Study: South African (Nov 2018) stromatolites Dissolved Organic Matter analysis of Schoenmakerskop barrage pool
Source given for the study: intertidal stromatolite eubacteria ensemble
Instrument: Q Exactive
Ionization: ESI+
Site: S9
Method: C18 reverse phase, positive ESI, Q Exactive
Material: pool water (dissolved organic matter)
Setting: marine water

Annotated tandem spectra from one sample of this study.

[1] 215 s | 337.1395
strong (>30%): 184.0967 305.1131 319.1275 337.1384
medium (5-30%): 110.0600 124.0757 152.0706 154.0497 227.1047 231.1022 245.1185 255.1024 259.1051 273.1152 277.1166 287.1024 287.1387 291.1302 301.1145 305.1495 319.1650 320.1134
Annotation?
The ion is C16H21N2O6+.
Fragment ions: 110.0600 = C6H8NO+; 124.0757 = C7H10NO+; 152.0706 = C8H10NO2+ (loss of C8H11NO4); 154.0497 = C7H8NO3+ (loss of C9H13NO3); 184.0967 = C9H14NO3+ (loss of C7H7NO3); 231.1022 = C14H15O3+ (loss of C2H6N2O3); 259.1051 = C11H17NO6+•; 287.1024 = C15H15N2O4+ (loss of CH6O2); 305.1131 = C15H17N2O5+ (loss of CH4O); 320.1134 = C16H18NO6+ (loss of NH3); 337.1384 = precursor

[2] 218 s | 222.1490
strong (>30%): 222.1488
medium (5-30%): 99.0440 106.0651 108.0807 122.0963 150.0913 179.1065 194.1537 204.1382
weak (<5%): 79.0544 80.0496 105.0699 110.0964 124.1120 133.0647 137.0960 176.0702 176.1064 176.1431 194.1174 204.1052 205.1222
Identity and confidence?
The ion is C13H20NO2+.
Fragment ions: 79.0544 = C6H7+ (loss of C7H13NO2); 80.0496 = C5H6N+ (loss of C8H14O2); 99.0440 = C5H7O2+ (loss of C8H13N); 105.0699 = C8H9+ (loss of C5H11NO2); 106.0651 = C7H8N+ (loss of C6H12O2); 108.0807 = C7H10N+ (loss of C6H10O2); 110.0964 = C7H12N+ (loss of C6H8O2); 122.0963 = C8H12N+ (loss of C5H8O2); 124.1120 = C8H14N+ (loss of C5H6O2); 133.0647 = C9H9O+ (loss of C4H11NO); 137.0960 = C9H13O+ (loss of C4H7NO); 150.0913 = C9H12NO+ (loss of C4H8O); 176.1064 = C11H14NO+ (loss of C2H6O); 176.1431 = C12H18N+ (loss of CH2O2); 179.1065 = C11H15O2+ (loss of C2H5N); 194.1174 = C11H16NO2+ (loss of C2H4); 194.1537 = C12H20NO+ (loss of CO); 204.1382 = C13H18NO+ (loss of H2O); 205.1222 = C13H17O2+ (loss of NH3); 222.1488 = precursor

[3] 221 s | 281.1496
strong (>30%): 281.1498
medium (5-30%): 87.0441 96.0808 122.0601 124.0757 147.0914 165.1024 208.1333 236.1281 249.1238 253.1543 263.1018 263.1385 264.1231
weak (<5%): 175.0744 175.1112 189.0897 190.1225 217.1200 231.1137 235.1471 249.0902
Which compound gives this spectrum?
Ion formula probably C14H21N2O4+.
Fragment ions: 87.0441 = C4H7O2+ (loss of C10H14N2O2); 96.0808 = C6H10N+ (loss of C8H11NO4); 122.0601 = C7H8NO+ (loss of C7H13NO3); 124.0757 = C7H10NO+ (loss of C7H11NO3); 147.0914 = C9H11N2+ (loss of C5H10O4); 165.1024 = C9H13N2O+ (loss of C5H8O3); 175.0744 = C11H11O2+ (loss of C3H10N2O2); 175.1112 = C12H15O+ (loss of C2H6N2O3); 190.1225 = C12H16NO+ (loss of C2H5NO3); 208.1333 = C12H18NO2+ (loss of C2H3NO2); 231.1137 = C13H15N2O2+ (loss of CH6O2); 236.1281 = C13H18NO3+ (loss of CH3NO); 249.1238 = C13H17N2O3+ (loss of CH4O); 253.1543 = C13H21N2O3+ (loss of CO); 263.1385 = C14H19N2O3+ (loss of H2O); 264.1231 = C14H18NO4+ (loss of NH3); 281.1498 = precursor

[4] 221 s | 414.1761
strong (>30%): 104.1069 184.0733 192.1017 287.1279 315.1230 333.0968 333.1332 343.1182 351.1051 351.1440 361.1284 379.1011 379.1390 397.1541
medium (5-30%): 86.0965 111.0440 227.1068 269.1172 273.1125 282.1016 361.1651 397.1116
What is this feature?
Level 4: C19H28NO9+.
Fragment ions: 86.0965 = C5H12N+; 104.1069 = C5H14NO+; 111.0440 = C6H7O2+; 184.0733 = C9H12O4+•; 192.1017 = C11H14NO2+; 227.1068 = C15H15O2+ (loss of C4H13NO7); 269.1172 = C17H17O3+ (loss of C2H11NO6); 273.1125 = C16H17O4+ (loss of C3H11NO5); 287.1279 = C17H19O4+ (loss of C2H9NO5); 315.1230 = C18H19O5+ (loss of CH9NO4); 333.0968 = C17H17O7+ (loss of C2H11NO2); 333.1332 = C18H21O6+ (loss of CH7NO3); 343.1182 = C19H19O6+ (loss of H9NO3); 351.1440 = C18H23O7+ (loss of CH5NO2); 361.1284 = C19H21O7+ (loss of 2 H2O + NH3); 379.1390 = C19H23O8+ (loss of H2O + NH3)

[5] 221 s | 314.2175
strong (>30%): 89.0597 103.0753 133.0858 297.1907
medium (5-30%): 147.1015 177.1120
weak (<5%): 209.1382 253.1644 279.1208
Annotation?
Ion C13H32NO7+, likely [M+NH4]+ of C13H28O7; structure open.
Fragment ions: 89.0597 = C4H9O2+; 103.0753 = C5H11O2+; 133.0858 = C6H13O3+ (loss of C7H19NO4); 147.1015 = C7H15O3+ (loss of C6H17NO4); 297.1907 = C13H29O7+ (loss of NH3)
Structure candidates for C13H28O7 [M+NH4]+, most likely first: hexaethylene glycol monomethyl ether, COCCOCCOCCOCCOCCOCCO, p=46%; not listed, p=54%

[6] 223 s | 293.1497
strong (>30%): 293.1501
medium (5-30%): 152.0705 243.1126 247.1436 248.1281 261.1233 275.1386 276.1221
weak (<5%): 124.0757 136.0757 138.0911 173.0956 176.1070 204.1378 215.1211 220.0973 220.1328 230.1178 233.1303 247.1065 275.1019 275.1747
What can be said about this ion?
The ion is C15H21N2O4+.
Fragment ions: 124.0757 = C7H10NO+ (loss of C8H11NO3); 136.0757 = C8H10NO+ (loss of C7H11NO3); 138.0911 = C8H12NO+ (loss of C7H9NO3); 152.0705 = C8H10NO2+ (loss of C7H11NO2); 173.0956 = C12H13O+ (loss of C3H8N2O3); 176.1070 = C11H14NO+ (loss of C4H7NO3); 204.1378 = C13H18NO+ (loss of C2H3NO3); 220.0973 = C12H14NO3+ (loss of C3H7NO); 220.1328 = C13H18NO2+ (loss of C2H3NO2); 230.1178 = C14H16NO2+ (loss of CH5NO2); 243.1126 = C14H15N2O2+ (loss of CH6O2); 247.1436 = C14H19N2O2+ (loss of CH2O2); 248.1281 = C14H18NO3+ (loss of CH3NO); 261.1233 = C14H17N2O3+ (loss of CH4O); 275.1386 = C15H19N2O3+ (loss of H2O); 276.1221 = C15H18NO4+ (loss of NH3); 293.1501 = precursor

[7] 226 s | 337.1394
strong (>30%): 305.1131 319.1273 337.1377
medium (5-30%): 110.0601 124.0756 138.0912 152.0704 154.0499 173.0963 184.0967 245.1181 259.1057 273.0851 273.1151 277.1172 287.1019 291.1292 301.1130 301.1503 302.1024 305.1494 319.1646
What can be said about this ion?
The ion is C16H21N2O6+.
Fragment ions: 110.0601 = C6H8NO+; 124.0756 = C7H10NO+; 138.0912 = C8H12NO+ (loss of C8H9NO5); 152.0704 = C8H10NO2+ (loss of C8H11NO4); 154.0499 = C7H8NO3+ (loss of C9H13NO3); 173.0963 = C12H13O+ (loss of C4H8N2O5); 184.0967 = C9H14NO3+ (loss of C7H7NO3); 245.1181 = C15H17O3+ (loss of CH4N2O3); 259.1057 = C11H17NO6+•; 287.1019 = C15H15N2O4+ (loss of CH6O2); 302.1024 = C16H16NO5+ (loss of H2O + NH3); 305.1131 = C15H17N2O5+ (loss of CH4O); 337.1377 = precursor

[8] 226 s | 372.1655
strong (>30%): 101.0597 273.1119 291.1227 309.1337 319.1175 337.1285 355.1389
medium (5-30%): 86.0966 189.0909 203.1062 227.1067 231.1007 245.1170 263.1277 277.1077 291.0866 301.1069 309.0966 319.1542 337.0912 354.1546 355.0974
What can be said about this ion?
The ion is C17H26NO8+.
Fragment ions: 101.0597 = C5H9O2+; 189.0909 = C12H13O2+ (loss of C5H13NO6); 203.1062 = C13H15O2+ (loss of C4H11NO6); 227.1067 = C15H15O2+ (loss of C2H11NO6); 231.1007 = C14H15O3+ (loss of C3H11NO5); 245.1170 = C15H17O3+ (loss of C2H9NO5); 263.1277 = C15H19O4+ (loss of C2H7NO4); 273.1119 = C16H17O4+ (loss of CH9NO4); 277.1077 = C15H17O5+ (loss of C2H9NO3); 291.0866 = C15H15O6+ (loss of C2H11NO2); 291.1227 = C16H19O5+ (loss of CH7NO3); 301.1069 = C17H17O5+ (loss of H9NO3); 309.0966 = C15H17O7+ (loss of C2H9NO); 309.1337 = C16H21O6+ (loss of CH5NO2); 319.1175 = C17H19O6+ (loss of 2 H2O + NH3); 337.1285 = C17H21O7+ (loss of H2O + NH3); 354.1546 = C17H24NO7+ (loss of H2O); 355.1389 = C17H23O8+ (loss of NH3)

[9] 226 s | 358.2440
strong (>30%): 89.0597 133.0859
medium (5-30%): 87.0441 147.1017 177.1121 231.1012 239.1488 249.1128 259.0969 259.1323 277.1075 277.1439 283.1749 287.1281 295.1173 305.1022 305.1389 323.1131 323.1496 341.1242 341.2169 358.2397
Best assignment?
Ion C15H36NO8+, likely [M+NH4]+ of C15H32O8; structure open. Class: Organooxygen compounds.
Fragment ions: 87.0441 = C4H7O2+; 89.0597 = C4H9O2+; 133.0859 = C6H13O3+; 147.1017 = C7H15O3+; 177.1121 = C8H17O4+ (loss of C7H19NO4); 239.1488 = C10H23O6+ (loss of C5H13NO2); 283.1749 = C12H27O7+ (loss of C3H9NO); 341.2169 = C15H33O8+ (loss of NH3); 358.2397 = precursor
Structure candidates for C15H32O8 [M+NH4]+, most likely first: COCCOCCOCCOCCOCCOCCOCCO, p=8%; OCCCOCCOCCOCCOCCOCCOCCO, p=5%; not listed, p=87%

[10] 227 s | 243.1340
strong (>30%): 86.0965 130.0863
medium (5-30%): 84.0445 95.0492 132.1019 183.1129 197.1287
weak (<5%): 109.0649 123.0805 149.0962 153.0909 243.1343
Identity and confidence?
The ion is C11H19N2O4+. Class: Carboxylic acids and derivatives.
Fragment ions: 84.0445 = C4H6NO+ (loss of C7H13NO3); 86.0965 = C5H12N+ (loss of C6H7NO4); 95.0492 = C6H7O+ (loss of C5H12N2O3); 130.0863 = C6H12NO2+ (loss of C5H7NO2); 132.1019 = C6H14NO2+ (loss of C5H5NO2); 183.1129 = C9H15N2O2+ (loss of C2H4O2); 197.1287 = C10H17N2O2+ (loss of CH2O2); 243.1343 = precursor

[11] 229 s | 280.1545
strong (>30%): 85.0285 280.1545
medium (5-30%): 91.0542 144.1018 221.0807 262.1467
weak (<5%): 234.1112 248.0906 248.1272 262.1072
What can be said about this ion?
The ion is C15H22NO4+. Class: Fatty Acyls.
Fragment ions: 85.0285 = C4H5O2+ (loss of C11H17NO2); 91.0542 = C7H7+ (loss of C8H15NO4); 144.1018 = C7H14NO2+ (loss of C8H8O2); 221.0807 = C12H13O4+ (loss of C3H9N); 280.1545 = precursor

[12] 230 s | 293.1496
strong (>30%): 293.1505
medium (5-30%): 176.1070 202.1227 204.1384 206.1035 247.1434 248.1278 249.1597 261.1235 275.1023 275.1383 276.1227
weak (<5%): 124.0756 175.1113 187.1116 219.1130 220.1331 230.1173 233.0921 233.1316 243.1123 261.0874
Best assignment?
Ion C15H21N2O4+, likely [M+H]+ of C15H20N2O4; structure open.
Fragment ions: 124.0756 = C7H10NO+ (loss of C8H11NO3); 175.1113 = C12H15O+ (loss of C3H6N2O3); 176.1070 = C11H14NO+ (loss of C4H7NO3); 187.1116 = C13H15O+ (loss of C2H6N2O3); 202.1227 = C13H16NO+ (loss of C2H5NO3); 204.1384 = C13H18NO+ (loss of C2H3NO3); 219.1130 = C12H15N2O2+ (loss of C3H6O2); 220.1331 = C13H18NO2+ (loss of C2H3NO2); 230.1173 = C14H16NO2+ (loss of CH5NO2); 233.0921 = C12H13N2O3+ (loss of C3H8O); 243.1123 = C14H15N2O2+ (loss of CH6O2); 247.1434 = C14H19N2O2+ (loss of CH2O2); 248.1278 = C14H18NO3+ (loss of CH3NO); 249.1597 = C14H21N2O2+ (loss of CO2); 261.1235 = C14H17N2O3+ (loss of CH4O); 275.1383 = C15H19N2O3+ (loss of H2O); 276.1227 = C15H18NO4+ (loss of NH3); 293.1505 = precursor

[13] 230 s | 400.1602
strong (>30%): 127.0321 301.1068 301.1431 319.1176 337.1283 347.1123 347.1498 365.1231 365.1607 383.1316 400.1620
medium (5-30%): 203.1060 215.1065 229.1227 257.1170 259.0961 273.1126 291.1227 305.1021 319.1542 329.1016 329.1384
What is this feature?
Ion C18H26NO9+, likely [M+NH4]+ of C18H22O9; structure open.
Fragment ions: 203.1060 = C13H15O2+ (loss of C5H11NO7); 215.1065 = C14H15O2+ (loss of C4H11NO7); 229.1227 = C15H17O2+ (loss of C3H9NO7); 257.1170 = C16H17O3+ (loss of C2H9NO6); 259.0961 = C15H15O4+ (loss of C3H11NO5); 273.1126 = C16H17O4+ (loss of C2H9NO5); 291.1227 = C16H19O5+ (loss of C2H7NO4); 301.1068 = C17H17O5+ (loss of CH9NO4); 305.1021 = C16H17O6+ (loss of C2H9NO3); 319.1176 = C17H19O6+ (loss of CH7NO3); 329.1016 = C18H17O6+ (loss of H9NO3); 337.1283 = C17H21O7+ (loss of CH5NO2); 347.1123 = C18H19O7+ (loss of 2 H2O + NH3); 365.1231 = C18H21O8+ (loss of H2O + NH3); 400.1620 = precursor

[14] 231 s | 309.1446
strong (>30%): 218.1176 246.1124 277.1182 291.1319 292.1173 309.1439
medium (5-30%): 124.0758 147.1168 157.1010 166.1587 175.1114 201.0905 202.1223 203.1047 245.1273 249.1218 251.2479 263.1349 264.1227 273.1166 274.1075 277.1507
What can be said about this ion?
The ion is C15H21N2O5+.
Fragment ions: 124.0758 = C7H10NO+ (loss of C8H11NO4); 147.1168 = C11H15+ (loss of C4H6N2O5); 157.1010 = C12H13+ (loss of C3H8N2O5); 175.1114 = C12H15O+ (loss of C3H6N2O4); 201.0905 = C13H13O2+ (loss of C2H8N2O3); 202.1223 = C13H16NO+ (loss of C2H5NO4); 218.1176 = C13H16NO2+ (loss of C2H5NO3); 246.1124 = C14H16NO3+ (loss of CH5NO2); 264.1227 = C14H18NO4+ (loss of CH3NO); 274.1075 = C15H16NO4+ (loss of H2O + NH3); 277.1182 = C14H17N2O4+ (loss of CH4O); 292.1173 = C15H18NO5+ (loss of NH3); 309.1439 = precursor

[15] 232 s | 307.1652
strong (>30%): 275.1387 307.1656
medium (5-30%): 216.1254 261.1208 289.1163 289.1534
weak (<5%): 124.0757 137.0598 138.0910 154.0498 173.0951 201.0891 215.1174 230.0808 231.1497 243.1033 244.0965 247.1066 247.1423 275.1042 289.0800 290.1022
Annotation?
The ion is C16H23N2O4+.
Fragment ions: 124.0757 = C7H10NO+ (loss of C9H13NO3); 137.0598 = C8H9O2+ (loss of C8H14N2O2); 138.0910 = C8H12NO+ (loss of C8H11NO3); 154.0498 = C7H8NO3+ (loss of C9H15NO); 173.0951 = C12H13O+ (loss of C4H10N2O3); 215.1174 = C13H15N2O+ (loss of C3H8O3); 230.0808 = C13H12NO3+ (loss of C3H11NO); 231.1497 = C14H19N2O+ (loss of C2H4O3); 244.0965 = C14H14NO3+ (loss of C2H9NO); 275.1387 = C15H19N2O3+ (loss of CH4O); 307.1656 = precursor

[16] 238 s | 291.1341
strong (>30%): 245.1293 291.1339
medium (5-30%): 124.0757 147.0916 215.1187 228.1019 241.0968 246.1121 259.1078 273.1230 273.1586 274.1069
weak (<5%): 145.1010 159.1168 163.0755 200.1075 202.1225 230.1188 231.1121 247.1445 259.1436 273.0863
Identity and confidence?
The ion is C15H19N2O4+.
Fragment ions: 124.0757 = C7H10NO+ (loss of C8H9NO3); 145.1010 = C11H13+ (loss of C4H6N2O4); 147.0916 = C9H11N2+ (loss of C6H8O4); 159.1168 = C12H15+ (loss of C3H4N2O4); 163.0755 = C10H11O2+ (loss of C5H8N2O2); 200.1075 = C13H14NO+ (loss of C2H5NO3); 202.1225 = C13H16NO+ (loss of C2H3NO3); 215.1187 = C13H15N2O+ (loss of C2H4O3); 228.1019 = C14H14NO2+ (loss of CH5NO2); 231.1121 = C13H15N2O2+ (loss of C2H4O2); 241.0968 = C14H13N2O2+ (loss of CH6O2); 245.1293 = C14H17N2O2+ (loss of CH2O2); 246.1121 = C14H16NO3+ (loss of CH3NO); 247.1445 = C14H19N2O2+ (loss of CO2); 259.1078 = C14H15N2O3+ (loss of CH4O); 273.1230 = C15H17N2O3+ (loss of H2O); 274.1069 = C15H16NO4+ (loss of NH3); 291.1339 = precursor

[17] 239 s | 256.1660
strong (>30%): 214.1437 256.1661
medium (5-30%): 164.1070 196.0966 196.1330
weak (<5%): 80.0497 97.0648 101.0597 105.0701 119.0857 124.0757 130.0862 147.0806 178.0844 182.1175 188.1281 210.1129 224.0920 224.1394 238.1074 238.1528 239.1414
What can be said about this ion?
Ion C12H22N3O3+, likely [M+H]+ of C12H21N3O3; structure open.
Fragment ions: 80.0497 = C5H6N+ (loss of C7H16N2O3); 97.0648 = C6H9O+ (loss of C6H13N3O2); 101.0597 = C5H9O2+ (loss of C7H13N3O); 119.0857 = C9H11+ (loss of C3H11N3O3); 124.0757 = C7H10NO+ (loss of C5H12N2O2); 130.0862 = C6H12NO2+ (loss of C6H10N2O); 164.1070 = C10H14NO+ (loss of C2H8N2O2); 182.1175 = C10H16NO2+ (loss of C2H6N2O); 196.0966 = C10H14NO3+ (loss of C2H8N2); 196.1330 = C11H18NO2+ (loss of CH4N2O); 210.1129 = C11H16NO3+ (loss of CH6N2); 214.1437 = C11H20NO3+ (loss of CH2N2); 224.1394 = C11H18N3O2+ (loss of CH4O); 256.1661 = precursor

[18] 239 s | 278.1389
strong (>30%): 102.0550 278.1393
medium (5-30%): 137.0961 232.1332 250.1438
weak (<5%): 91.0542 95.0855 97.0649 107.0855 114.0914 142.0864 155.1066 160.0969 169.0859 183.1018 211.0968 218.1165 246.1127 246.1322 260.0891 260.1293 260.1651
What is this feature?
The ion is C15H20NO4+.
Fragment ions: 91.0542 = C7H7+ (loss of C8H13NO4); 97.0649 = C6H9O+ (loss of C9H11NO3); 102.0550 = C4H8NO2+ (loss of C11H12O2); 137.0961 = C9H13O+ (loss of C6H7NO3); 142.0864 = C7H12NO2+ (loss of C8H8O2); 160.0969 = C7H14NO3+ (loss of C8H6O); 211.0968 = C11H15O4+ (loss of C4H5N); 232.1332 = C14H18NO2+ (loss of CH2O2); 246.1127 = C14H16NO3+ (loss of CH4O); 250.1438 = C14H20NO3+ (loss of CO); 278.1393 = precursor

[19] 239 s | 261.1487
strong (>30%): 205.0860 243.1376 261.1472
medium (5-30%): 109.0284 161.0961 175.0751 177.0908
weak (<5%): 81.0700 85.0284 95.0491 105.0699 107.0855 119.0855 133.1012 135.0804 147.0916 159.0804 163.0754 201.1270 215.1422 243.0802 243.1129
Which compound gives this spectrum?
The ion is C16H21O3+.
Fragment ions: 95.0491 = C6H7O+ (loss of C10H14O2); 109.0284 = C6H5O2+ (loss of C10H16O); 133.1012 = C10H13+ (loss of C6H8O3); 161.0961 = C11H13O+ (loss of C5H8O2); 163.0754 = C10H11O2+ (loss of C6H10O); 175.0751 = C11H11O2+ (loss of C5H10O); 177.0908 = C11H13O2+ (loss of C5H8O); 205.0860 = C12H13O3+ (loss of C4H8); 243.1376 = C16H19O2+ (loss of H2O); 261.1472 = precursor

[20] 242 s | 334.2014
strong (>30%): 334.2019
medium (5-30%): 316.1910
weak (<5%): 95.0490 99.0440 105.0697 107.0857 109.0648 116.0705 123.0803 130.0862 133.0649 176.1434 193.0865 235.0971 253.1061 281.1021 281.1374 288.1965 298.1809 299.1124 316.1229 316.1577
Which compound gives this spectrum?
Ion C19H28NO4+, likely [M+H]+ of C19H27NO4; structure open.
Fragment ions: 95.0490 = C6H7O+; 99.0440 = C5H7O2+; 105.0697 = C8H9+; 107.0857 = C8H11+; 109.0648 = C7H9O+; 116.0705 = C5H10NO2+; 123.0803 = C8H11O+; 130.0862 = C6H12NO2+; 133.0649 = C9H9O+; 176.1434 = C12H18N+ (loss of C7H10O4); 193.0865 = C11H13O3+ (loss of C8H15NO); 235.0971 = C13H15O4+ (loss of C6H13N); 288.1965 = C18H26NO2+ (loss of CH2O2); 298.1809 = C19H24NO2+ (loss of 2 H2O); 316.1910 = C19H26NO3+ (loss of H2O); 334.2019 = precursor
Structure candidates for C19H27NO4 [M+H]+, most likely first: Drotebanol, COc1ccc2c(c1OC)C13CCN(C)C(C2)C1(O)CCC(O)C3, p=9%; C=C1CC(O)C2C(OC(=O)C2N2CCCCC2)C2C(C)C(=O)CC12, p=4%; not listed, p=87%

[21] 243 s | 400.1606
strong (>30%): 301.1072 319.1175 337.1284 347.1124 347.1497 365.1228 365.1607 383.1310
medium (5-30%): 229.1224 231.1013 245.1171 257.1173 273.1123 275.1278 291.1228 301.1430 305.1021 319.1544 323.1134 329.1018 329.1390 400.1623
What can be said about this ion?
Ion C18H26NO9+, likely [M+NH4]+ of C18H22O9; structure open.
Fragment ions: 229.1224 = C15H17O2+ (loss of C3H9NO7); 231.1013 = C14H15O3+ (loss of C4H11NO6); 245.1171 = C15H17O3+ (loss of C3H9NO6); 257.1173 = C16H17O3+ (loss of C2H9NO6); 273.1123 = C16H17O4+ (loss of C2H9NO5); 275.1278 = C16H19O4+ (loss of C2H7NO5); 291.1228 = C16H19O5+ (loss of C2H7NO4); 301.1072 = C17H17O5+ (loss of CH9NO4); 305.1021 = C16H17O6+ (loss of C2H9NO3); 319.1175 = C17H19O6+ (loss of CH7NO3); 323.1134 = C16H19O7+ (loss of C2H7NO2); 329.1018 = C18H17O6+ (loss of H9NO3); 337.1284 = C17H21O7+ (loss of CH5NO2); 347.1124 = C18H19O7+ (loss of 2 H2O + NH3); 365.1228 = C18H21O8+ (loss of H2O + NH3); 400.1623 = precursor

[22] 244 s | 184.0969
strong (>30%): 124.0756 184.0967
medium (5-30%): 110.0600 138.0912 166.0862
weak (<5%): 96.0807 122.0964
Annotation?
Ion C9H14NO3+, likely [M+H]+ of C9H13NO3; structure open.
Fragment ions: 110.0600 = C6H8NO+ (loss of C3H6O2); 124.0756 = C7H10NO+ (loss of C2H4O2); 138.0912 = C8H12NO+ (loss of CH2O2); 166.0862 = C9H12NO2+ (loss of H2O); 184.0967 = precursor
Structure candidates for C9H13NO3 [M+H]+, most likely first: CC1(C)OC(=O)C2C(=O)NCCC21, p=7%; O=C(O)CC12CCCN1C(=O)CC2 (in silico), p=4%; not listed, p=89%

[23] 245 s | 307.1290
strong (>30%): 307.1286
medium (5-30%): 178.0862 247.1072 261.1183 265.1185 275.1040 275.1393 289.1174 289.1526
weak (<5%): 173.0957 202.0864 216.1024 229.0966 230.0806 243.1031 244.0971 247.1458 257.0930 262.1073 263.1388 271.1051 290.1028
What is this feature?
The ion is C15H19N2O5+.
Fragment ions: 173.0957 = C12H13O+ (loss of C3H6N2O4); 178.0862 = C10H12NO2+ (loss of C5H7NO3); 202.0864 = C12H12NO2+ (loss of C3H7NO3); 216.1024 = C13H14NO2+ (loss of C2H5NO3); 229.0966 = C13H13N2O2+ (loss of C2H6O3); 230.0806 = C13H12NO3+ (loss of C2H7NO2); 244.0971 = C14H14NO3+ (loss of CH5NO2); 247.1072 = C13H15N2O3+ (loss of C2H4O2); 257.0930 = C14H13N2O3+ (loss of CH6O2); 262.1073 = C14H16NO4+ (loss of CH3NO); 263.1388 = C14H19N2O3+ (loss of CO2); 265.1185 = C13H17N2O4+ (loss of C2H2O); 289.1174 = C15H17N2O4+ (loss of H2O); 290.1028 = C15H16NO5+ (loss of NH3); 307.1286 = precursor

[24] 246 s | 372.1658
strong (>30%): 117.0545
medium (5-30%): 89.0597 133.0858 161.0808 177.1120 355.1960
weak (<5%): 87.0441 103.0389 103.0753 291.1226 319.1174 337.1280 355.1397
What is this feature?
Ion formula probably C17H26NO8+.
Fragment ions: 89.0597 = C4H9O2+; 117.0545 = C5H9O3+; 133.0858 = C6H13O3+; 161.0808 = C7H13O4+; 177.1120 = C8H17O4+ (loss of C9H9NO4); 337.1280 = C17H21O7+ (loss of H2O + NH3)

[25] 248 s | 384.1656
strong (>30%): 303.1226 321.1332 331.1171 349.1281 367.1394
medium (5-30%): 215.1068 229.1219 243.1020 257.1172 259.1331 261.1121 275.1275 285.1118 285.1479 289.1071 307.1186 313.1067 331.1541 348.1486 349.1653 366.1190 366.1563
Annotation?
The ion is C18H26NO8+.
Fragment ions: 215.1068 = C14H15O2+ (loss of C4H11NO6); 229.1219 = C15H17O2+ (loss of C3H9NO6); 243.1020 = C15H15O3+ (loss of C3H11NO5); 257.1172 = C16H17O3+ (loss of C2H9NO5); 259.1331 = C16H19O3+ (loss of C2H7NO5); 261.1121 = C15H17O4+ (loss of C3H9NO4); 275.1275 = C16H19O4+ (loss of C2H7NO4); 285.1118 = C17H17O4+ (loss of CH9NO4); 289.1071 = C16H17O5+ (loss of C2H9NO3); 303.1226 = C17H19O5+ (loss of CH7NO3); 313.1067 = C18H17O5+ (loss of H9NO3); 321.1332 = C17H21O6+ (loss of CH5NO2); 331.1171 = C18H19O6+ (loss of 2 H2O + NH3); 349.1281 = C18H21O7+ (loss of H2O + NH3); 367.1394 = C18H23O8+ (loss of NH3)
